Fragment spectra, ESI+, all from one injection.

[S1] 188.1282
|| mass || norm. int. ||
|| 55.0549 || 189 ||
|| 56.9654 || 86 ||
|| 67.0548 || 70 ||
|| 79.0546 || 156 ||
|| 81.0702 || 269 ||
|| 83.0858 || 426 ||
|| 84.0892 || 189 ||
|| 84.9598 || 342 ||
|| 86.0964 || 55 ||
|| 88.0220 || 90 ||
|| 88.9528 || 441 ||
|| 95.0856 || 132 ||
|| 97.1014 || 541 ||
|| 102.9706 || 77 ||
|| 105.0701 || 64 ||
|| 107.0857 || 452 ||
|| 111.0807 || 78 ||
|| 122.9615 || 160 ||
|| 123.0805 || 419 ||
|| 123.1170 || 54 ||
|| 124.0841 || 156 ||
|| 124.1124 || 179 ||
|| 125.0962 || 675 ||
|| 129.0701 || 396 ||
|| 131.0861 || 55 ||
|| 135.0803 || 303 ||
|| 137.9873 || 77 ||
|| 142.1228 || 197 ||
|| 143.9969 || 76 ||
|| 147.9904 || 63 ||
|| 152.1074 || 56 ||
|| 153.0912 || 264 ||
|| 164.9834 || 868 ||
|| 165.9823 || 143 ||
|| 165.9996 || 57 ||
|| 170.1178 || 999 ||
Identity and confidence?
Composition C9H18NO3+; not identified further. tR 2.1 min.
Candidates for C9H17NO3 [M+H]+, with the chance of each: 0.11 9-amino-9-oxononanoic acid, NC(=O)CCCCCCCC(=O)O | 0.89 something else
Fragment ions: 55.0549: C4H7+ | 67.0548: C5H7+ | 79.0546: C6H7+ | 81.0702: C6H9+ | 83.0858: C6H11+ | 95.0856: C7H11+ (C2H7NO3 lost) | 97.1014: C7H13+ (C2H5NO3 lost) | 105.0701: C8H9+ (CH9NO3 lost) | 107.0857: C8H11+ (CH7NO3 lost) | 111.0807: C7H11O+ (C2H7NO2 lost) | 123.0805: C8H11O+ (CH7NO2 lost) | 124.1124: C8H14N+ (CH2O2 + H2O lost) | 125.0962: C8H13O+ (CH5NO2 lost) | 135.0803: C9H11O+ (2 H2O + NH3 lost) | 142.1228: C8H16NO+ (CH2O2 lost) | 152.1074: C9H14NO+ (2 H2O lost) | 153.0912: C9H13O2+ (H2O + NH3 lost) | 170.1178: C9H16NO2+ (H2O lost)

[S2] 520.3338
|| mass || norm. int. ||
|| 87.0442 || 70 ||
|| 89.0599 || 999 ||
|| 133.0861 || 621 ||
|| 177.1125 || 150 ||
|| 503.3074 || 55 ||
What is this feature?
Neutral formula C22H46O12 ([M+NH4]+); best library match undecaethylene glycol, SMILES OCCOCCOCCOCCOCCOCCOCCOCCOCCOCCOCCO. Belongs to Organooxygen compounds. tR 2.3 min.
Fragment ions: 87.0442: C4H7O2+ | 89.0599: C4H9O2+ from *CCOCCO | 133.0861: C6H13O3+ from *CCOCCOCCO | 177.1125: C8H17O4+ from *CCOCCOCCOCCO | 503.3074: C22H47O12+ (NH3 lost)

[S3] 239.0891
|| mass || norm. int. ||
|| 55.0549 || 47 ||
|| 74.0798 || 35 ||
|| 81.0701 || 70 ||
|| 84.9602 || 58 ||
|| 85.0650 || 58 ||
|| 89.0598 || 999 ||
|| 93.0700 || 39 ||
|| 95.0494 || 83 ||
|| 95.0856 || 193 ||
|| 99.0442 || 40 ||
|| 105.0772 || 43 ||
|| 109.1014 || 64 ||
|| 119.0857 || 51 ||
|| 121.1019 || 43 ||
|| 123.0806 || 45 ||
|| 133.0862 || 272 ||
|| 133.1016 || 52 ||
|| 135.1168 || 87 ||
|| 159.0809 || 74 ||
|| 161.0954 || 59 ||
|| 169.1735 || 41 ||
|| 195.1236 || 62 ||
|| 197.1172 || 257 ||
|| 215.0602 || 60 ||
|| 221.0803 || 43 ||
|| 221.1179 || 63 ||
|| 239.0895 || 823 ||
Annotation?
Composition C10H16NaO5+; not identified further. Another ion of the same compound would help confirm this. tR 2.4 min.
Fragment ions: 55.0549: C4H7+ | 81.0701: C6H9+ | 85.0650: C5H9O+ | 89.0598: C4H9O2+ | 95.0494: C6H7O+ | 95.0856: C7H11+ | 99.0442: C5H7O2+ | 109.1014: C8H13+ | 119.0857: C9H11+ | 121.1019: C9H13+ | 123.0806: C8H11O+ | 133.0862: C6H13O3+ | 239.0895: C10H16NaO5+ (precursor)

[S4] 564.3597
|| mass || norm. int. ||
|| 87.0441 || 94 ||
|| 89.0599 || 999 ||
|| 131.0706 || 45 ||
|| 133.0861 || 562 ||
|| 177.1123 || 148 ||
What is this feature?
[M+NH4]+, C24H50O13, OCCOCCOCCOCCOCCOCCOCCOCCOCCOCCOCCOCCO, dodecaethylene glycol [level 2]. (Organic oxygen compounds / Organooxygen compounds). tR 2.4 min.
Fragment ions: 87.0441: C4H7O2+ | 89.0599: C4H9O2+ from *CCOCCO | 131.0706: C6H11O3+ | 133.0861: C6H13O3+ from *CCOCCOCCO | 177.1123: C8H17O4+ from *CCOCCOCCOCCO

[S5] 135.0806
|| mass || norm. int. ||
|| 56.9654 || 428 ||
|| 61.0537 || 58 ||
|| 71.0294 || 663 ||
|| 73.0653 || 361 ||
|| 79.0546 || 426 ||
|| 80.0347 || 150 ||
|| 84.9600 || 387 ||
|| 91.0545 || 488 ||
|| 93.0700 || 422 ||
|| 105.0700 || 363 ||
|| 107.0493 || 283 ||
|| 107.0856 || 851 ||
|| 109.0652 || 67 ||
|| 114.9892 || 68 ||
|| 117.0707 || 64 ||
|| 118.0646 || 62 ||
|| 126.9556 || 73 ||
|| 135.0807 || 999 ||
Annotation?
Composition C9H11O+; not identified further. tR 2.4 min.
Candidates for C9H10O [M+H]+, with the chance of each: 0.09 Cinnamic alcohol, OCC=Cc1ccccc1 | 0.05 2-Phenylpropanal, CC(C=O)c1ccccc1 | 0.86 something else
Fragment ions: 79.0546: C6H7+ (C3H4O lost) | 91.0545: C7H7+ (C2H4O lost) | 93.0700: C7H9+ (C2H2O lost) | 105.0700: C8H9+ (CH2O lost) | 107.0493: C7H7O+ (C2H4 lost) | 107.0856: C8H11+ (CO lost) | 109.0652: C7H9O+ (C2H2 lost) | 117.0707: C9H9+ (H2O lost) | 135.0807: C9H11O+ (precursor)

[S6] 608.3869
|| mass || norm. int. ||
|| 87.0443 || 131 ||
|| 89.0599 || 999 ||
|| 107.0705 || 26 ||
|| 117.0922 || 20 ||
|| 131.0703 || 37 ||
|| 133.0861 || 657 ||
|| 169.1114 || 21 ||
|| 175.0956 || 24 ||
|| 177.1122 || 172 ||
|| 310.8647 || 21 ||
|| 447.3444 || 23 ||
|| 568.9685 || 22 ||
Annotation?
[M+NH4]+ of C26H54O14: HO-PEG13-OH, OCCOCCOCCOCCOCCOCCOCCOCCOCCOCCOCCOCCOCCO. Class: Organooxygen compounds. tR 2.5 min.
Candidates for C26H54O14 [M+NH4]+, with the chance of each: 0.97 HO-PEG13-OH, OCCOCCOCCOCCOCCOCCOCCOCCOCCOCCOCCOCCOCCO | 0.03 something else
Fragment ions: 87.0443: C4H7O2+ | 89.0599: C4H9O2+ from *CCOCCO | 133.0861: C6H13O3+ from *CCOCCOCCO | 177.1122: C8H17O4+ from *CCOCCOCCOCCO

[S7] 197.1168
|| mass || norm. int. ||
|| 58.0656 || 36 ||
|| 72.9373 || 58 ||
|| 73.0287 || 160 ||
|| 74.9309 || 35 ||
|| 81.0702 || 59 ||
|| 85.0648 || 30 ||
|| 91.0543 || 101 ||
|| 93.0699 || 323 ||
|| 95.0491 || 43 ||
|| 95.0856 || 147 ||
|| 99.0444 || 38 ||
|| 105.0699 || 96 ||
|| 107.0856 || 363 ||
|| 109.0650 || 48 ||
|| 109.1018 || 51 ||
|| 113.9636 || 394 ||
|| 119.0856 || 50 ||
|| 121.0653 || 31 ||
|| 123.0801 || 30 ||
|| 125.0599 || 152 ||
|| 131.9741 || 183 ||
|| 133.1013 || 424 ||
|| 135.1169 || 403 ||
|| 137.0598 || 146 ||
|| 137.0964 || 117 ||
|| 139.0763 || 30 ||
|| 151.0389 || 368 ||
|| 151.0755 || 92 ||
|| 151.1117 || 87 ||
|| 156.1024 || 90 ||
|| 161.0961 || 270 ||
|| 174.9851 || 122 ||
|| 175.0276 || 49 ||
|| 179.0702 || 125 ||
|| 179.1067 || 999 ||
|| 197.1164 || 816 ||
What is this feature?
Best ion formula, uncertain: C11H17O3+. tR 2.8 min.
Candidates for C11H16O3 [M+H]+, with the chance of each: 0.11 Loliolide, CC1(C)CC(O)CC2(C)OC(=O)C=C12 | 0.89 something else
Fragment ions: 73.0287: C3H5O2+ | 81.0702: C6H9+ | 91.0543: C7H7+ | 93.0699: C7H9+ | 95.0491: C6H7O+ | 95.0856: C7H11+ | 105.0699: C8H9+ (C3H8O3 lost) | 107.0856: C8H11+ (C3H6O3 lost) | 109.0650: C7H9O+ (C4H8O2 lost) | 109.1018: C8H13+ (C3H4O3 lost) | 119.0856: C9H11+ (C2H6O3 lost) | 125.0599: C7H9O2+ (C4H8O lost) | 133.1013: C10H13+ (CH2O2 + H2O lost) | 135.1169: C10H15+ (CH2O3 lost) | 137.0598: C8H9O2+ (C3H8O lost) | 137.0964: C9H13O+ (C2H4O2 lost) | 151.0755: C9H11O2+ (C2H6O lost) | 151.1117: C10H15O+ (CH2O2 lost) | 161.0961: C11H13O+ (2 H2O lost) | 179.1067: C11H15O2+ (H2O lost) | 197.1164: C11H17O3+ (precursor)

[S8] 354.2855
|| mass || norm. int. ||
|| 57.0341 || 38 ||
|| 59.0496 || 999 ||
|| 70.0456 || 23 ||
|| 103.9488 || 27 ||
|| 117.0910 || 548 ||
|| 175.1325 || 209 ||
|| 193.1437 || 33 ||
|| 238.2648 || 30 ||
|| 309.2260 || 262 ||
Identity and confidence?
Likely formula C17H36O6 ([M+NH4]+, ion C17H40NO6+). Class: Organooxygen compounds. tR 2.8 min.
Candidates for C17H36O6 [M+NH4]+, with the chance of each: 0.46 CCOCC(C)OCC(C)OCC(C)OCC(C)OCC(C)O | 0.29 CCOC(C)COC(C)COC(C)COC(C)COC(C)CO | 0.25 something else
Fragment ions: 59.0496: C3H7O+ | 117.0910: C6H13O2+ | 175.1325: C9H19O3+

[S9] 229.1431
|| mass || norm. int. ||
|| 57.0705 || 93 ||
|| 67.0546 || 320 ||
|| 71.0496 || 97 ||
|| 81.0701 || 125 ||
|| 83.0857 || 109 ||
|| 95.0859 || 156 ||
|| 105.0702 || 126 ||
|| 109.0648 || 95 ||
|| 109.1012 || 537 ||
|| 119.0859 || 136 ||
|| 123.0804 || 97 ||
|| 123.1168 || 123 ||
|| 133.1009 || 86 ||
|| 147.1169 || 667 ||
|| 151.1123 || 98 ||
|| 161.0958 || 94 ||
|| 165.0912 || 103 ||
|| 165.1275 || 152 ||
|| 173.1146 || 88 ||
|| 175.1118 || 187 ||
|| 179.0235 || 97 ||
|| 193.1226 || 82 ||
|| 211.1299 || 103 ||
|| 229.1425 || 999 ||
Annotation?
Likely formula C12H20O4 ([M+H]+, ion C12H21O4+). tR 2.8 min.
Fragment ions: 57.0705: C4H9+ | 67.0546: C5H7+ | 71.0496: C4H7O+ | 81.0701: C6H9+ | 83.0857: C6H11+ | 95.0859: C7H11+ | 105.0702: C8H9+ | 109.0648: C7H9O+ | 109.1012: C8H13+ | 119.0859: C9H11+ | 123.0804: C8H11O+ | 123.1168: C9H15+ | 133.1009: C10H13+ (C2H8O4 lost) | 147.1169: C11H15+ (CH6O4 lost) | 151.1123: C10H15O+ (C2H6O3 lost) | 161.0958: C11H13O+ (CH8O3 lost) | 165.0912: C10H13O2+ (C2H8O2 lost) | 165.1275: C11H17O+ (CH2O2 + H2O lost) | 175.1118: C12H15O+ (3 H2O lost) | 193.1226: C12H17O2+ (2 H2O lost) | 229.1425: C12H21O4+ (precursor)

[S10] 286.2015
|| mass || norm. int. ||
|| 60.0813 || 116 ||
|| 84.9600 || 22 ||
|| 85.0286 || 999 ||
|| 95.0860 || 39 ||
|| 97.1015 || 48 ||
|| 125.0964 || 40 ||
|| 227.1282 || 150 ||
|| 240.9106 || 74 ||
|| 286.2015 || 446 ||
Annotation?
Composition C15H28NO4+; not identified further. Class: Fatty Acyls. tR 2.9 min.
Fragment ions: 60.0813: C3H10N+ | 85.0286: C4H5O2+ | 97.1015: C7H13+ | 125.0964: C8H13O+ | 227.1282: C12H19O4+ (C3H9N lost) | 286.2015: C15H28NO4+ (precursor)

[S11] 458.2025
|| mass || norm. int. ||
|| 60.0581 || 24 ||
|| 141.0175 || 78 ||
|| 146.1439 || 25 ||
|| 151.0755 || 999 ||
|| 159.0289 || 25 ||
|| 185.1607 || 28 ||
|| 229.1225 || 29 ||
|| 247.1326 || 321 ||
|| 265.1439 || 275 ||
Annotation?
Likely formula C21H28O10 ([M+NH4]+, ion C21H32NO10+). Class: Organooxygen compounds. tR 2.9 min.
Candidates for C21H28O10 [M+NH4]+, with the chance of each: 0.45 gamma-CEHC glucuronide, Cc1c(OC2OC(C(=O)O)C(O)C(O)C2O)cc2c(c1C)OC(C)(CCC(=O)O)CC2 | 0.55 something else
Fragment ions: 141.0175: C6H5O4+ | 151.0755: C9H11O2+ | 247.1326: C15H19O3+ | 265.1439: C15H21O4+

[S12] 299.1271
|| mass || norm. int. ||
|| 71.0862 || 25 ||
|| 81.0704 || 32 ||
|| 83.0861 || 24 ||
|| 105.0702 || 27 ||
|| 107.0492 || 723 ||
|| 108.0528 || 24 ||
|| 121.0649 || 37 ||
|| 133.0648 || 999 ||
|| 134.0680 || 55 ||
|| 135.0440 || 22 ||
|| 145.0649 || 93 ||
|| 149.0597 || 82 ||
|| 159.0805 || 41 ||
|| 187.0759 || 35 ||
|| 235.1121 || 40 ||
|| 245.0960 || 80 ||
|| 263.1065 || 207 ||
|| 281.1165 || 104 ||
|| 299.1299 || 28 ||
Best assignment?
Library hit: Enterolactone; C18H18O4; [M+H]+; c1c(O)cccc1CC1COC(=O)C1Cc1cccc(O)c1. (Furanoid lignans). tR 3.0 min.
Fragment ions: 105.0702: C8H9+ | 107.0492: C7H7O+ from *Cc1cccc(O)c1 | 121.0649: C8H9O+ | 133.0648: C9H9O+ | 135.0440: C8H7O2+ | 145.0649: C10H9O+ | 149.0597: C9H9O2+ | 159.0805: C11H11O+ | 187.0759: C12H11O2+ | 235.1121: C17H15O+ (CH2O2 + H2O lost) | 245.0960: C18H13O+ (3 H2O lost) | 263.1065: C18H15O2+ (2 H2O lost) | 281.1165: C18H17O3+ (H2O lost) | 299.1299: C18H19O4+ (precursor)

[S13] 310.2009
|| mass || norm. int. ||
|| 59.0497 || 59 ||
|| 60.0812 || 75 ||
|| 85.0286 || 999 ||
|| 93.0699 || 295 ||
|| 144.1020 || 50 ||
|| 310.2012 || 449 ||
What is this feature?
Level 3: CAR 10:3 | C17H27NO4 | [M+H]+. tR 3.1 min.
Fragment ions: 59.0497: C3H7O+ | 60.0812: C3H10N+ | 85.0286: C4H5O2+ | 93.0699: C7H9+ | 144.1020: C7H14NO2+ | 310.2012: C17H28NO4+ (precursor)

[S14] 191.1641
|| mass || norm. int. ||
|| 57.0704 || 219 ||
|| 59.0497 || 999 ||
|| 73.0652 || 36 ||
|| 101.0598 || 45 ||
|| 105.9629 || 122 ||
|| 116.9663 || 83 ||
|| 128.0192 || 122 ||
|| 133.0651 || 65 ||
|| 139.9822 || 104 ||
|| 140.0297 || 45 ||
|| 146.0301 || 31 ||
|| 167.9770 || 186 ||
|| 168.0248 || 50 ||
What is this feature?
Likely formula C10H22O3 ([M+H]+, ion C10H23O3+). Class: Organooxygen compounds. tR 3.4 min.
Candidates for C10H22O3 [M+H]+, with the chance of each: 0.21 1-(1-butoxypropan-2-yloxy)propan-2-ol, CCCCOCC(C)OCC(C)O | 0.05 3-(3-butoxypropoxy)propan-1-ol, CCCCOCCCOCCCO (in silico) | 0.04 2-(2-butoxypropoxy)propan-1-ol, CCCCOC(C)COC(C)CO | 0.70 something else
Fragment ions: 57.0704: C4H9+ | 59.0497: C3H7O+ | 101.0598: C5H9O2+ (C5H14O lost)

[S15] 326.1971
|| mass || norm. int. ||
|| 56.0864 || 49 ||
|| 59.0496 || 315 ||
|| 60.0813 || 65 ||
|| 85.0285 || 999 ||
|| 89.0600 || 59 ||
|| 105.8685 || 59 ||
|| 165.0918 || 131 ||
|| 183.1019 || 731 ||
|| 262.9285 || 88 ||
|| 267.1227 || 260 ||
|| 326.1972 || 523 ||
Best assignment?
[M+H]+ of CAR 10:3;O, C17H27NO5 (rule-based lipid annotation). tR 3.5 min.
Fragment ions: 59.0496: C3H7O+ | 60.0813: C3H10N+ | 85.0285: C4H5O2+ | 165.0918: C10H13O2+ | 183.1019: C10H15O3+ | 267.1227: C14H19O5+ (C3H9N lost) | 326.1972: C17H28NO5+ (precursor)

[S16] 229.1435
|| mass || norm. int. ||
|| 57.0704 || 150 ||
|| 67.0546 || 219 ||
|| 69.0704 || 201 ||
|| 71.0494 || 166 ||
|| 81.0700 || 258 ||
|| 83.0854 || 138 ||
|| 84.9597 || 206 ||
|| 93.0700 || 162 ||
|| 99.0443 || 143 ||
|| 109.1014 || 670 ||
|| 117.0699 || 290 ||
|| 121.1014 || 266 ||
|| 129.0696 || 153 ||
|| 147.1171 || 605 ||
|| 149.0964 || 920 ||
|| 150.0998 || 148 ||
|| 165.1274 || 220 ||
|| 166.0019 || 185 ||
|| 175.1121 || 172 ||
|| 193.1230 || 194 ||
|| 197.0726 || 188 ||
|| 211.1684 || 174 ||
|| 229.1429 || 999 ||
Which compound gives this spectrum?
Likely formula C12H20O4 ([M+H]+, ion C12H21O4+). tR 3.5 min.
Fragment ions: 57.0704: C4H9+ | 67.0546: C5H7+ | 69.0704: C5H9+ | 71.0494: C4H7O+ | 81.0700: C6H9+ | 83.0854: C6H11+ | 93.0700: C7H9+ | 99.0443: C5H7O2+ | 109.1014: C8H13+ | 117.0699: C9H9+ | 121.1014: C9H13+ | 129.0696: C10H9+ | 147.1171: C11H15+ (CH6O4 lost) | 149.0964: C10H13O+ (C2H8O3 lost) | 165.1274: C11H17O+ (CH2O2 + H2O lost) | 175.1121: C12H15O+ (3 H2O lost) | 193.1230: C12H17O2+ (2 H2O lost) | 229.1429: C12H21O4+ (precursor)

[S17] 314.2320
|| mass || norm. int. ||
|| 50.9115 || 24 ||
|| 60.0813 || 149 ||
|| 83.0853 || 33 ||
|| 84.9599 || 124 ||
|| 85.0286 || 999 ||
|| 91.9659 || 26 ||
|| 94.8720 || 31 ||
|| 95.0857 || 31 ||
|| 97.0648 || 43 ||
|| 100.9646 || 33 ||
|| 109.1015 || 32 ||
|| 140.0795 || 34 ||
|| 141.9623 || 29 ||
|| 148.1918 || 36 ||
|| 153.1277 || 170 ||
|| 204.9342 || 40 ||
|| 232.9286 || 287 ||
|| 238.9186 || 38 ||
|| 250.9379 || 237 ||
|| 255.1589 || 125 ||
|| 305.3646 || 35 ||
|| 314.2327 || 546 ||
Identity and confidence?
[M+H]+ of CAR 10:1, C17H31NO4 (rule-based lipid annotation). The chain is known only by its carbons and double bonds. tR 3.6 min.
Fragment ions: 60.0813: C3H10N+ | 85.0286: C4H5O2+ | 97.0648: C6H9O+ | 153.1277: C10H17O+ | 255.1589: C14H23O4+ (C3H9N lost) | 314.2327: C17H32NO4+ (precursor)

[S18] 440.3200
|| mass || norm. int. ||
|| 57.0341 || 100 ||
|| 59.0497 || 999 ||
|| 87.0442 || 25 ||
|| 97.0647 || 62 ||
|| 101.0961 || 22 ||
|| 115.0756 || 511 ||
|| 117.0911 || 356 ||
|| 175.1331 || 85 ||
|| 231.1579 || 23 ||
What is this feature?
Likely formula C21H42O8 ([M+NH4]+, ion C21H46NO8+). Class: Organooxygen compounds. tR 3.6 min.
Candidates for C21H42O8 [M+NH4]+, with the chance of each: 0.10 CC(O)COC(C)COC(C)COC(C)COC(C)COC(C)COCC1CO1 (in silico) | 0.03 CC(=O)COC(C)COC(C)COC(C)COC(C)COC(C)COC(C)CO (in silico) | 0.87 something else
Fragment ions: 57.0341: C3H5O+ | 59.0497: C3H7O+ | 97.0647: C6H9O+ | 115.0756: C6H11O2+ | 117.0911: C6H13O2+ | 175.1331: C9H19O3+

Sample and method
Organism: Homo sapiens
Mass spectrometer: Q Exactive
Sample metadata: material: standard mix of compounds; method: C18 positive ESI, Q Exactive; run type: standard
Data set: Amerindians UrbanizationGradient
Keywords: feces, urine, skin, urban
